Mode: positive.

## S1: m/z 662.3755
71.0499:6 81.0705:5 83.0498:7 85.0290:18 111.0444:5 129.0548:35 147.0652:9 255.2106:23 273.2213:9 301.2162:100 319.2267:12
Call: Ion C32H56NO13+, likely [M+NH4]+ of C32H52O13; structure open. Likely class: Prenol lipids. Eluted at 5.1 min.
Peak formulas, by exact mass: 319.2267 C20H31O3+; 301.2162 C20H29O2+; 273.2213 C19H29O+; 255.2106 C19H27+; 147.0652 C6H11O4+; 129.0548 C6H9O3+; 111.0444 C6H7O2+; 85.0290 C4H5O2+; 83.0498 C5H7O+; 81.0705 C6H9+; 71.0499 C4H7O+

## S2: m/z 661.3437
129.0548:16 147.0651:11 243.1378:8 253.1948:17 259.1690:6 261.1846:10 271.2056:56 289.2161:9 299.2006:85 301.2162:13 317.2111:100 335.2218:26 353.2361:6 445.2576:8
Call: Ion C32H53O14+, likely [M+H]+ of C32H52O14; structure open. Likely class: Prenol lipids. Eluted at 5.1 min.
Peak formulas, by exact mass: 335.2218 C20H31O4+; 317.2111 C20H29O3+; 301.2162 C20H29O2+; 299.2006 C20H27O2+; 289.2161 C19H29O2+; 271.2056 C19H27O+; 261.1846 C17H25O2+; 259.1690 C17H23O2+; 253.1948 C19H25+; 243.1378 C16H19O2+; 147.0651 C6H11O4+; 129.0548 C6H9O3+

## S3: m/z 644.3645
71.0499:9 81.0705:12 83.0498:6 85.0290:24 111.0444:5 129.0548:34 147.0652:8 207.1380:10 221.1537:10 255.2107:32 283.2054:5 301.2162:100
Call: Ion C32H54NO12+, likely [M+NH4]+ of C32H50O12; structure open. Likely class: Prenol lipids. Eluted at 5.1 min.
Peak formulas, by exact mass: 301.2162 C20H29O2+; 283.2054 C20H27O+; 255.2107 C19H27+; 221.1537 C14H21O2+; 207.1380 C13H19O2+; 147.0652 C6H11O4+; 129.0548 C6H9O3+; 111.0444 C6H7O2+; 85.0290 C4H5O2+; 83.0498 C5H7O+; 81.0705 C6H9+; 71.0499 C4H7O+

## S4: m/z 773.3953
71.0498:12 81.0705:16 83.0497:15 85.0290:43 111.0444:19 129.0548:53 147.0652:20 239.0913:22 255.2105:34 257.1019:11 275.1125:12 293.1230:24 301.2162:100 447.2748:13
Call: Ion C38H61O16+, likely [M+H]+ of C38H60O16; structure open. Likely class: Prenol lipids. Eluted at 5.1 min.
Peak formulas, by exact mass: 447.2748 C26H39O6+; 301.2162 C20H29O2+; 293.1230 C12H21O8+; 275.1125 C12H19O7+; 257.1019 C12H17O6+; 255.2105 C19H27+; 239.0913 C12H15O5+; 147.0652 C6H11O4+; 129.0548 C6H9O3+; 111.0444 C6H7O2+; 85.0290 C4H5O2+; 83.0497 C5H7O+; 81.0705 C6H9+; 71.0498 C4H7O+

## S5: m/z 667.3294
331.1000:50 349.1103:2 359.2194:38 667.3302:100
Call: Ion C32H52NaO13+, likely [M+Na]+ of C32H52O13; structure open. Likely class: Prenol lipids. Eluted at 5.1 min.
Peak formulas, by exact mass: 667.3302 C32H52NaO13+ precursor; 359.2194 C20H32NaO4+; 349.1103 C12H22NaO10+; 331.1000 C12H20NaO9+

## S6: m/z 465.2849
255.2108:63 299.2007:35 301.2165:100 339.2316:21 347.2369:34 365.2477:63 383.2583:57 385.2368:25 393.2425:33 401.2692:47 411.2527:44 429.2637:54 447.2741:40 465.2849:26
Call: The ion is C26H41O7+. Eluted at 5.1 min.
Peak formulas, by exact mass: 465.2849 C26H41O7+ precursor; 447.2741 C26H39O6+ (H2O lost); 429.2637 C26H37O5+ (2 H2O lost); 411.2527 C26H35O4+ (3 H2O lost); 401.2692 C25H37O4+ (CH2O2 + H2O lost); 393.2425 C26H33O3+ (H8O4 lost); 385.2368 C24H33O4+ (C2H8O3 lost); 383.2583 C25H35O3+ (CH6O4 lost); 365.2477 C25H33O2+; 347.2369 C25H31O+; 339.2316 C23H31O2+; 301.2165 C20H29O2+; 299.2007 C20H27O2+; 255.2108 C19H27+

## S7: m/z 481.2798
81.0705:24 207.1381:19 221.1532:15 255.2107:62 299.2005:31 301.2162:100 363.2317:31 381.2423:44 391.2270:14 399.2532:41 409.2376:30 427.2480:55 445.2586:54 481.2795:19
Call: The ion is C26H41O8+. Eluted at 5.1 min.
Peak formulas, by exact mass: 481.2795 C26H41O8+ precursor; 445.2586 C26H37O6+ (2 H2O lost); 427.2480 C26H35O5+ (3 H2O lost); 409.2376 C26H33O4+ (H8O4 lost); 399.2532 C25H35O4+ (CH6O4 lost); 391.2270 C26H31O3+ (H10O5 lost); 381.2423 C25H33O3+; 363.2317 C25H31O2+; 301.2162 C20H29O2+; 299.2005 C20H27O2+; 255.2107 C19H27+; 221.1532 C14H21O2+; 207.1381 C13H19O2+; 81.0705 C6H9+

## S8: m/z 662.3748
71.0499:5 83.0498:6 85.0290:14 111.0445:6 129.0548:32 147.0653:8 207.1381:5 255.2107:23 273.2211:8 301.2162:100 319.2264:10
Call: Ion C32H56NO13+, likely [M+NH4]+ of C32H52O13; structure open. Likely class: Prenol lipids. Eluted at 5.1 min.
Peak formulas, by exact mass: 319.2264 C20H31O3+; 301.2162 C20H29O2+; 273.2211 C19H29O+; 255.2107 C19H27+; 207.1381 C13H19O2+; 147.0653 C6H11O4+; 129.0548 C6H9O3+; 111.0445 C6H7O2+; 85.0290 C4H5O2+; 83.0498 C5H7O+; 71.0499 C4H7O+

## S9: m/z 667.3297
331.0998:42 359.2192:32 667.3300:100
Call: Ion C32H52NaO13+, likely [M+Na]+ of C32H52O13; structure open. Likely class: Prenol lipids. Eluted at 5.2 min.
Peak formulas, by exact mass: 667.3300 C32H52NaO13+ precursor; 359.2192 C20H32NaO4+; 331.0998 C12H20NaO9+

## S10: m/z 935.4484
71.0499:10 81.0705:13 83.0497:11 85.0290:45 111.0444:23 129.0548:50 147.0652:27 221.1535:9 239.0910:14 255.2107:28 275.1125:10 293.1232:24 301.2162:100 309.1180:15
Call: The ion is C44H71O21+. Likely class: Prenol lipids. Eluted at 5.2 min.
Peak formulas, by exact mass: 309.1180 C12H21O9+; 301.2162 C20H29O2+; 293.1232 C12H21O8+; 275.1125 C12H19O7+; 255.2107 C19H27+; 239.0910 C12H15O5+; 221.1535 C14H21O2+; 147.0652 C6H11O4+; 129.0548 C6H9O3+; 111.0444 C6H7O2+; 85.0290 C4H5O2+; 83.0497 C5H7O+; 81.0705 C6H9+; 71.0499 C4H7O+

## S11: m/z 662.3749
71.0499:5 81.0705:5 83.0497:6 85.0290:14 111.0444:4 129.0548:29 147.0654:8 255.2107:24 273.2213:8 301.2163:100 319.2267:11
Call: Ion C32H56NO13+, likely [M+NH4]+ of C32H52O13; structure open. Likely class: Prenol lipids. Eluted at 5.2 min.
Peak formulas, by exact mass: 319.2267 C20H31O3+; 301.2163 C20H29O2+; 273.2213 C19H29O+; 255.2107 C19H27+; 147.0654 C6H11O4+; 129.0548 C6H9O3+; 111.0444 C6H7O2+; 85.0290 C4H5O2+; 83.0497 C5H7O+; 81.0705 C6H9+; 71.0499 C4H7O+

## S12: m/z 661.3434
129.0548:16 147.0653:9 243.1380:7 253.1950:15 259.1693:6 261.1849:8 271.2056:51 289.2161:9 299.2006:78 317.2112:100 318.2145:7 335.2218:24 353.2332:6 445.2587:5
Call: Ion C32H53O14+, likely [M+H]+ of C32H52O14; structure open. Likely class: Prenol lipids. Eluted at 5.2 min.
Peak formulas, by exact mass: 353.2332 C20H33O5+; 335.2218 C20H31O4+; 317.2112 C20H29O3+; 299.2006 C20H27O2+; 289.2161 C19H29O2+; 271.2056 C19H27O+; 261.1849 C17H25O2+; 259.1693 C17H23O2+; 253.1950 C19H25+; 243.1380 C16H19O2+; 147.0653 C6H11O4+; 129.0548 C6H9O3+

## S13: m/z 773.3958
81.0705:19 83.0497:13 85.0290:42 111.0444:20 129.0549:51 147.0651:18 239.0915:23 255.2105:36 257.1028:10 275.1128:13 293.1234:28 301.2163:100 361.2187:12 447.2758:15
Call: Ion C38H61O16+, likely [M+H]+ of C38H60O16; structure open. Likely class: Prenol lipids. Eluted at 5.2 min.
Peak formulas, by exact mass: 447.2758 C26H39O6+; 301.2163 C20H29O2+; 293.1234 C12H21O8+; 275.1128 C12H19O7+; 257.1028 C12H17O6+; 255.2105 C19H27+; 239.0915 C12H15O5+; 147.0651 C6H11O4+; 129.0549 C6H9O3+; 111.0444 C6H7O2+; 85.0290 C4H5O2+; 83.0497 C5H7O+; 81.0705 C6H9+

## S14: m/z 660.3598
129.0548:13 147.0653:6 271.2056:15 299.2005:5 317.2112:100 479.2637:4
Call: Ion C32H54NO13+, likely [M+NH4]+ of C32H50O13; structure open. Eluted at 5.2 min.
Peak formulas, by exact mass: 479.2637 C26H39O8+; 317.2112 C20H29O3+; 299.2005 C20H27O2+; 271.2056 C19H27O+; 147.0653 C6H11O4+; 129.0548 C6H9O3+

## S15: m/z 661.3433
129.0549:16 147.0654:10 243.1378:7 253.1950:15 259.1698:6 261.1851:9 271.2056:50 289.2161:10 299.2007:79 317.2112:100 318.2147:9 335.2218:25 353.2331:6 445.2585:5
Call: Ion C32H53O14+, likely [M+H]+ of C32H52O14; structure open. Likely class: Prenol lipids. Eluted at 5.2 min.
Peak formulas, by exact mass: 353.2331 C20H33O5+; 335.2218 C20H31O4+; 317.2112 C20H29O3+; 299.2007 C20H27O2+; 289.2161 C19H29O2+; 271.2056 C19H27O+; 261.1851 C17H25O2+; 259.1698 C17H23O2+; 253.1950 C19H25+; 243.1378 C16H19O2+; 147.0654 C6H11O4+; 129.0549 C6H9O3+

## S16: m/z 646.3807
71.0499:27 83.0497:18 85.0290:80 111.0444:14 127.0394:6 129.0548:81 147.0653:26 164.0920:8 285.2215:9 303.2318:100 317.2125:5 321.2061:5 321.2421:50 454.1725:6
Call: Ion C32H56NO12+, likely [M+NH4]+ of C32H52O12; structure open. Eluted at 5.2 min.
Peak formulas, by exact mass: 321.2421 C20H33O3+; 321.2061 C19H29O4+; 317.2125 C20H29O3+; 303.2318 C20H31O2+; 285.2215 C20H29O+; 164.0920 C6H14NO4+; 147.0653 C6H11O4+; 129.0548 C6H9O3+; 127.0394 C6H7O3+; 111.0444 C6H7O2+; 85.0290 C4H5O2+; 83.0497 C5H7O+; 71.0499 C4H7O+

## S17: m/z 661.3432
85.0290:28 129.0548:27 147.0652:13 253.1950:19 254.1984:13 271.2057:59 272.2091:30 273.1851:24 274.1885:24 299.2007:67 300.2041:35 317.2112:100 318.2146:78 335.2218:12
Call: Ion C32H53O14+, likely [M+H]+ of C32H52O14; structure open. Likely class: Prenol lipids. Eluted at 5.2 min.
Peak formulas, by exact mass: 335.2218 C20H31O4+; 317.2112 C20H29O3+; 299.2007 C20H27O2+; 273.1851 C18H25O2+; 271.2057 C19H27O+; 253.1950 C19H25+; 147.0652 C6H11O4+; 129.0548 C6H9O3+; 85.0290 C4H5O2+

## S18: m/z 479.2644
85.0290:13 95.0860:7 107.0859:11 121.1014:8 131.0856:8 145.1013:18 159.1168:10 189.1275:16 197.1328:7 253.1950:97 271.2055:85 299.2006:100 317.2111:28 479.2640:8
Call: The ion is C26H39O8+. Likely class: Prenol lipids. Eluted at 5.2 min.
Peak formulas, by exact mass: 479.2640 C26H39O8+ precursor; 317.2111 C20H29O3+; 299.2006 C20H27O2+; 271.2055 C19H27O+; 253.1950 C19H25+; 197.1328 C15H17+; 189.1275 C13H17O+; 159.1168 C12H15+; 145.1013 C11H13+; 131.0856 C10H11+; 121.1014 C9H13+; 107.0859 C8H11+; 95.0860 C7H11+; 85.0290 C4H5O2+

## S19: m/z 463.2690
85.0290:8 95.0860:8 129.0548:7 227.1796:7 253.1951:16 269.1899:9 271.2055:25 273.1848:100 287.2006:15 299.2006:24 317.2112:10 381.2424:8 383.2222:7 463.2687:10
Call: The ion is C26H39O7+. Likely class: Prenol lipids. Eluted at 5.2 min.
Peak formulas, by exact mass: 463.2687 C26H39O7+ precursor; 383.2222 C24H31O4+ (C2H8O3 lost); 381.2424 C25H33O3+ (CH6O4 lost); 317.2112 C20H29O3+; 299.2006 C20H27O2+; 287.2006 C19H27O2+; 273.1848 C18H25O2+; 271.2055 C19H27O+; 269.1899 C19H25O+; 253.1951 C19H25+; 227.1796 C17H23+; 129.0548 C6H9O3+; 95.0860 C7H11+; 85.0290 C4H5O2+

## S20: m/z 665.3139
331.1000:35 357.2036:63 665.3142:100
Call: The ion is C32H50NaO13+. Eluted at 5.2 min.
Peak formulas, by exact mass: 665.3142 C32H50NaO13+ precursor; 357.2036 C20H30NaO4+; 331.1000 C12H20NaO9+

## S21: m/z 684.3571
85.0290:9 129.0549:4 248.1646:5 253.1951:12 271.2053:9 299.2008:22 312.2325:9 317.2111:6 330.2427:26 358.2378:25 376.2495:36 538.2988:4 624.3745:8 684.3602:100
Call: The ion is C32H55NNaO13+. This ion alone may not settle the call. Eluted at 5.2 min.
Peak formulas, by exact mass: 684.3602 C32H55NNaO13+ precursor; 538.2988 C26H45NNaO9+; 376.2495 C22H34NO4+; 358.2378 C22H32NO3+; 330.2427 C21H32NO2+; 317.2111 C20H29O3+; 312.2325 C21H30NO+; 299.2008 C20H27O2+; 271.2053 C19H27O+; 253.1951 C19H25+; 248.1646 C15H22NO2+; 129.0549 C6H9O3+; 85.0290 C4H5O2+

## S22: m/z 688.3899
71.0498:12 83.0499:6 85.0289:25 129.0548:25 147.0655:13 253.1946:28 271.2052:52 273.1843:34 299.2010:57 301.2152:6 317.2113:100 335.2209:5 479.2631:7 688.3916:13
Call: Ion C34H58NO13+, likely [M+NH4]+ of C34H54O13; structure open. Eluted at 5.2 min.
Peak formulas, by exact mass: 688.3916 C34H58NO13+ precursor; 479.2631 C26H39O8+; 335.2209 C20H31O4+; 317.2113 C20H29O3+; 301.2152 C20H29O2+; 299.2010 C20H27O2+; 273.1843 C18H25O2+; 271.2052 C19H27O+; 253.1946 C19H25+; 147.0655 C6H11O4+; 129.0548 C6H9O3+; 85.0289 C4H5O2+; 83.0499 C5H7O+; 71.0498 C4H7O+

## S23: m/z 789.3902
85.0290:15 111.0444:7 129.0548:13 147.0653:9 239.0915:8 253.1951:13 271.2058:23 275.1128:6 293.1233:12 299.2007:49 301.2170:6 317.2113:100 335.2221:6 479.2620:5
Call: Ion C38H61O17+, likely [M+H]+ of C38H60O17; structure open. Likely class: Prenol lipids. Eluted at 5.2 min.
Peak formulas, by exact mass: 479.2620 C26H39O8+; 335.2221 C20H31O4+; 317.2113 C20H29O3+; 301.2170 C20H29O2+; 299.2007 C20H27O2+; 293.1233 C12H21O8+; 275.1128 C12H19O7+; 271.2058 C19H27O+; 253.1951 C19H25+; 239.0915 C12H15O5+; 147.0653 C6H11O4+; 129.0548 C6H9O3+; 111.0444 C6H7O2+; 85.0290 C4H5O2+

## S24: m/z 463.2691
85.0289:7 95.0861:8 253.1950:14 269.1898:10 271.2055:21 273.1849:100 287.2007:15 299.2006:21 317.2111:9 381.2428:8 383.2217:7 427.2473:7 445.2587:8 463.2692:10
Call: The ion is C26H39O7+. Likely class: Prenol lipids. Eluted at 5.2 min.
Peak formulas, by exact mass: 463.2692 C26H39O7+ precursor; 445.2587 C26H37O6+ (H2O lost); 427.2473 C26H35O5+ (2 H2O lost); 383.2217 C24H31O4+ (C2H8O3 lost); 381.2428 C25H33O3+ (CH6O4 lost); 317.2111 C20H29O3+; 299.2006 C20H27O2+; 287.2007 C19H27O2+; 273.1849 C18H25O2+; 271.2055 C19H27O+; 269.1898 C19H25O+; 253.1950 C19H25+; 95.0861 C7H11+; 85.0289 C4H5O2+

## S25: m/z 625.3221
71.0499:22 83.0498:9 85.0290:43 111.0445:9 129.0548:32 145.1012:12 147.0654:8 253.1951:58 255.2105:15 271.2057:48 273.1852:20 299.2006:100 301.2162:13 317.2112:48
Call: The ion is C32H49O12+. Likely class: Prenol lipids. Eluted at 5.2 min.
Peak formulas, by exact mass: 317.2112 C20H29O3+; 301.2162 C20H29O2+; 299.2006 C20H27O2+; 273.1852 C18H25O2+; 271.2057 C19H27O+; 255.2105 C19H27+; 253.1951 C19H25+; 147.0654 C6H11O4+; 145.1012 C11H13+; 129.0548 C6H9O3+; 111.0445 C6H7O2+; 85.0290 C4H5O2+; 83.0498 C5H7O+; 71.0499 C4H7O+

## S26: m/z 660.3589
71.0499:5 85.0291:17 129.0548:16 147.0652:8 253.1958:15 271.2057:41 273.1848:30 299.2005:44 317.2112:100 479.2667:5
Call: Ion C32H54NO13+, likely [M+NH4]+ of C32H50O13; structure open. Likely class: Prenol lipids. Eluted at 5.2 min.
Peak formulas, by exact mass: 317.2112 C20H29O3+; 299.2005 C20H27O2+; 273.1848 C18H25O2+; 271.2057 C19H27O+; 253.1958 C19H25+; 147.0652 C6H11O4+; 129.0548 C6H9O3+; 85.0291 C4H5O2+; 71.0499 C4H7O+

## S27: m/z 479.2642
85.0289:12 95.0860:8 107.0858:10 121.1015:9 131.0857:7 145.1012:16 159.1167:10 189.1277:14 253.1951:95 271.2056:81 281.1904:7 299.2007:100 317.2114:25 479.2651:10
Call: The ion is C26H39O8+. Likely class: Prenol lipids. Eluted at 5.2 min.
Peak formulas, by exact mass: 479.2651 C26H39O8+ precursor; 317.2114 C20H29O3+; 299.2007 C20H27O2+; 281.1904 C20H25O+; 271.2056 C19H27O+; 253.1951 C19H25+; 189.1277 C13H17O+; 159.1167 C12H15+; 145.1012 C11H13+; 131.0857 C10H11+; 121.1015 C9H13+; 107.0858 C8H11+; 95.0860 C7H11+; 85.0289 C4H5O2+

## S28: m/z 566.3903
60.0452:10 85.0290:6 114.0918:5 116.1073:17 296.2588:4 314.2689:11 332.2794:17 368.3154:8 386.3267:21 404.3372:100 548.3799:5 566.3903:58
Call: Ion C28H56NO10+, likely [M+H]+ of C28H55NO10; structure open. Eluted at 5.2 min.
Peak formulas, by exact mass: 566.3903 C28H56NO10+ precursor; 548.3799 C28H54NO9+ (H2O lost); 404.3372 C22H46NO5+; 386.3267 C22H44NO4+; 368.3154 C22H42NO3+; 332.2794 C18H38NO4+; 314.2689 C18H36NO3+; 296.2588 C18H34NO2+; 116.1073 C6H14NO+; 114.0918 C6H12NO+; 85.0290 C4H5O2+; 60.0452 C2H6NO+

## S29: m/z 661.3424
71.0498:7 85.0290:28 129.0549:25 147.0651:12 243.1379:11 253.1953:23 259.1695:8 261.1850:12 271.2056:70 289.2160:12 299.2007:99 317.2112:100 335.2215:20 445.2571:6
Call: Ion C32H53O14+, likely [M+H]+ of C32H52O14; structure open. Likely class: Prenol lipids. Eluted at 5.3 min.
Peak formulas, by exact mass: 335.2215 C20H31O4+; 317.2112 C20H29O3+; 299.2007 C20H27O2+; 289.2160 C19H29O2+; 271.2056 C19H27O+; 261.1850 C17H25O2+; 259.1695 C17H23O2+; 253.1953 C19H25+; 243.1379 C16H19O2+; 147.0651 C6H11O4+; 129.0549 C6H9O3+; 85.0290 C4H5O2+; 71.0498 C4H7O+

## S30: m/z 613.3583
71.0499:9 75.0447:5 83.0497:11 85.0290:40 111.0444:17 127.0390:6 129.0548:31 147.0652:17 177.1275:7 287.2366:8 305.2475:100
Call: The ion is C32H53O11+. Eluted at 5.3 min.
Peak formulas, by exact mass: 305.2475 C20H33O2+; 287.2366 C20H31O+; 177.1275 C12H17O+; 147.0652 C6H11O4+; 129.0548 C6H9O3+; 127.0390 C6H7O3+; 111.0444 C6H7O2+; 85.0290 C4H5O2+; 83.0497 C5H7O+; 75.0447 C3H7O2+; 71.0499 C4H7O+

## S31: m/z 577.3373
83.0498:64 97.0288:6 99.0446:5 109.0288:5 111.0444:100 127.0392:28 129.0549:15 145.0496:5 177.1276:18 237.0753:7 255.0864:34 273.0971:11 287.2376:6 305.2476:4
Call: The ion is C32H49O9+. Eluted at 5.3 min.
Peak formulas, by exact mass: 305.2476 C20H33O2+; 287.2376 C20H31O+; 273.0971 C12H17O7+; 255.0864 C12H15O6+; 237.0753 C12H13O5+; 177.1276 C12H17O+; 145.0496 C6H9O4+; 129.0549 C6H9O3+; 127.0392 C6H7O3+; 111.0444 C6H7O2+; 109.0288 C6H5O2+; 99.0446 C5H7O2+; 97.0288 C5H5O2+; 83.0498 C5H7O+

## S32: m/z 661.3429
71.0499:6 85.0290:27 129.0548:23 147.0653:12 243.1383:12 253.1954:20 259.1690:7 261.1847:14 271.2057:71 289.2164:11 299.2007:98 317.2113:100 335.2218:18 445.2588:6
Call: Ion C32H53O14+, likely [M+H]+ of C32H52O14; structure open. Eluted at 5.3 min.
Peak formulas, by exact mass: 335.2218 C20H31O4+; 317.2113 C20H29O3+; 299.2007 C20H27O2+; 289.2164 C19H29O2+; 271.2057 C19H27O+; 261.1847 C17H25O2+; 259.1690 C17H23O2+; 253.1954 C19H25+; 243.1383 C16H19O2+; 147.0653 C6H11O4+; 129.0548 C6H9O3+; 85.0290 C4H5O2+; 71.0499 C4H7O+

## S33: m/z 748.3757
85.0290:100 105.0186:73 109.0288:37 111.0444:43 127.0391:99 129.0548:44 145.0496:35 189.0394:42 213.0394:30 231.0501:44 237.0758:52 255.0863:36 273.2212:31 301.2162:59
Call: Ion C35H58NO16+, likely [M+NH4]+ of C35H54O16; structure open. Likely class: Prenol lipids. Eluted at 5.3 min.
Peak formulas, by exact mass: 301.2162 C20H29O2+; 273.2212 C19H29O+; 255.0863 C12H15O6+; 237.0758 C12H13O5+; 231.0501 C9H11O7+; 213.0394 C9H9O6+; 189.0394 C7H9O6+; 145.0496 C6H9O4+; 129.0548 C6H9O3+; 127.0391 C6H7O3+; 111.0444 C6H7O2+; 109.0288 C6H5O2+; 105.0186 C3H5O4+; 85.0290 C4H5O2+

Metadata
Organism: Stokesia
Mass spectrometer: Orbitrap Fusion
Material: leaf
Setting: botanical garden, adult live plants
Study: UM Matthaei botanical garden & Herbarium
Tags: Plant peptides
